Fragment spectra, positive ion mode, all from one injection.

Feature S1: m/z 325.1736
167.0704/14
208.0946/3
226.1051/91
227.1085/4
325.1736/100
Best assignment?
Ion C14H26N2NaO5+, likely [M+Na]+ of C14H26N2O5; structure open. RT = 193 s.
Annotated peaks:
325.1736: precursor
226.1051: C9H17NNaO4+ (C5H9NO lost)
167.0704: C9H11O3+ (C5H15N2NaO2 lost)

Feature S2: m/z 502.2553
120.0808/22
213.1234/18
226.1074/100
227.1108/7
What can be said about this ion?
The ion is C26H36N3O7+. Another ion of the same compound would help confirm this. RT = 195 s.
Annotated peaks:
226.1074: C11H16NO4+
213.1234: C10H17N2O3+
120.0808: C8H10N+

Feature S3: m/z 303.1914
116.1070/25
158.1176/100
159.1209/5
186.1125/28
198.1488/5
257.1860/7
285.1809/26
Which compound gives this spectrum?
Ion C14H27N2O5+, likely [M+H]+ of C14H26N2O5; structure open. RT = 193 s.
Annotated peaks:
285.1809: C14H25N2O4+ (H2O lost)
257.1860: C13H25N2O3+ (CH2O2 lost)
198.1488: C11H20NO2+ (C3H7NO3 lost)
186.1125: C9H16NO3+ (C5H11NO2 lost)
158.1176: C8H16NO2+ (C6H11NO3 lost)
116.1070: C6H14NO+ (C8H13NO4 lost)

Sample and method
Source: Streptomyces sp.
Instrument: Q Exactive
This injection: extract: methanol; method: C18 reversed phase, positive mode DDA, Q Exactive; material: culture extract; time: 14 days; medium: ISP-2 agar
Study: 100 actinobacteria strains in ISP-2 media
